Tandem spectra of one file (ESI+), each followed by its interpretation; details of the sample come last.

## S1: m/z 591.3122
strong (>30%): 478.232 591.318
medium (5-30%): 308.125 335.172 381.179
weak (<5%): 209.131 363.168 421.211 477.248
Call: Unknown. RT = 3.9 min

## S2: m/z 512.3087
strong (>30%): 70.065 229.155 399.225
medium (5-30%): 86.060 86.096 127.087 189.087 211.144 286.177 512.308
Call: Ion C24H42N5O7+, likely [M+H]+ of C24H41N5O7; structure open. RT = 3.9 min.
Fragment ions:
512.308 C24H42N5O7+ (precursor)
399.225 C18H31N4O6+
286.177 C13H24N3O4+
229.155 C11H21N2O3+
211.144 C11H19N2O2+
189.087 C7H13N2O4+
127.087 C6H11N2O+
86.096 C5H12N+
86.060 C4H8NO+
70.065 C4H8N+

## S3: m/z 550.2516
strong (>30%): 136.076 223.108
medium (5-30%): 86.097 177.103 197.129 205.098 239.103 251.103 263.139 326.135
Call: Ion C25H36N5O9+, likely [M+H]+ of C25H35N5O9; structure open. RT = 3.9 min.
Fragment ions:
326.135 C14H20N3O6+
263.139 C14H19N2O3+
251.103 C12H15N2O4+
239.103 C11H15N2O4+
223.108 C11H15N2O3+
205.098 C11H13N2O2+
197.129 C10H17N2O2+
177.103 C10H13N2O+
136.076 C8H10NO+
86.097 C5H12N+
Ranked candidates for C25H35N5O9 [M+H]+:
CC(C)CC(NC(=O)C1CCC(=O)N1)C(=O)NC(CO)C(=O)NC(Cc1ccc(O)cc1)C(=O)NCC(=O)O (in silico) 0.12
CCC(C)C(NC(=O)C1CCC(=O)N1)C(=O)NC(CO)C(=O)NC(Cc1ccc(O)cc1)C(=O)NCC(=O)O (in silico) 0.04
other 0.84

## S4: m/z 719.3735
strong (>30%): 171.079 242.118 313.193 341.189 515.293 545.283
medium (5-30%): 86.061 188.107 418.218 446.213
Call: No confident match or formula. RT = 3.9 min

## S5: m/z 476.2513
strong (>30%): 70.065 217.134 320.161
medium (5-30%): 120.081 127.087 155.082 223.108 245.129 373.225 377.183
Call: Ion C23H34N5O6+, likely [M+H]+ of C23H33N5O6; structure open. RT = 4.0 min.
Fragment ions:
377.183 C18H25N4O5+ loss of C5H9NO
320.161 C16H22N3O4+
245.129 C14H17N2O2+
223.108 C11H15N2O3+
217.134 C13H17N2O+
155.082 C7H11N2O2+
127.087 C6H11N2O+
120.081 C8H10N+
70.065 C4H8N+
Ranked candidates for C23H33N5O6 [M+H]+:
CC(C)C(NC(=O)CN)C(=O)N1CCCC1C(=O)NCC(=O)NC(Cc1ccccc1)C(=O)O (in silico) 0.18
other 0.82

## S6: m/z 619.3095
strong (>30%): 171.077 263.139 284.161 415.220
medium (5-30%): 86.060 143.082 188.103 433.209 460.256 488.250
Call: Ion C29H43N6O9+, likely [M+H]+ of C29H42N6O9; structure open. RT = 4.0 min.
Fragment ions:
488.250 C24H34N5O6+
433.209 C21H29N4O6+
415.220 C18H31N4O7+
284.161 C13H22N3O4+
263.139 C14H19N2O3+
188.103 C7H14N3O3+
171.077 C7H11N2O3+
143.082 C6H11N2O2+
86.060 C4H8NO+
Ranked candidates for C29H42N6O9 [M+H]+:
CC(C)CC(NC(=O)CNC(=O)C1CC(O)CN1C(=O)C(Cc1ccccc1)NC(=O)CN)C(=O)N1CC(O)CC1C(=O)O (in silico) 0.12
CCC(C)C(NC(=O)CNC(=O)C1CC(O)CN1C(=O)C(Cc1ccccc1)NC(=O)CN)C(=O)N1CC(O)CC1C(=O)O (in silico) 0.03
other 0.85

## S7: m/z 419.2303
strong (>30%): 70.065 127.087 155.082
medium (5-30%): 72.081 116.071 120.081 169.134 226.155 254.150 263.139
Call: Ion C21H31N4O5+, likely [M+H]+ of C21H30N4O5; structure open. Class: Polypeptides. RT = 4.0 min.
Fragment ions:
263.139 C14H19N2O3+
254.150 C12H20N3O3+
226.155 C11H20N3O2+
169.134 C9H17N2O+
155.082 C7H11N2O2+
127.087 C6H11N2O+
120.081 C8H10N+
116.071 C5H10NO2+
72.081 C4H10N+
70.065 C4H8N+
Ranked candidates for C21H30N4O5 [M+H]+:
CC(C)C(NC(=O)C1CCCN1C(=O)CN)C(=O)NC(Cc1ccccc1)C(=O)O (in silico) 0.16
other 0.84

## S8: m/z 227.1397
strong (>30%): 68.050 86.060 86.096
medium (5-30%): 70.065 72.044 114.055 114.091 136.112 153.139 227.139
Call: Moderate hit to cyclo(L-Leu-L-4-Hyp), CC(C)CC1NC(=O)C2CC(O)CN2C1=O; C11H18N2O3 as [M+H]+. The formula is firmer than the structure. RT = 4.0 min.
Fragment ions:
227.139 C11H19N2O3+ (precursor)
153.139 C9H17N2+ loss of C2H2O3
136.112 C9H14N+ loss of C2H5NO3
114.091 C6H12NO+
114.055 C5H8NO2+
86.096 C5H12N+
86.060 C4H8NO+
72.044 C3H6NO+
70.065 C4H8N+
68.050 C4H6N+

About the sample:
Organism or sample type: Burkholderia
Instrument: Orbitrap ID-X
Medium: 2S4G
Extract: butanol
Method: Orbitrap ID-X LC-MS/MS
Dataset: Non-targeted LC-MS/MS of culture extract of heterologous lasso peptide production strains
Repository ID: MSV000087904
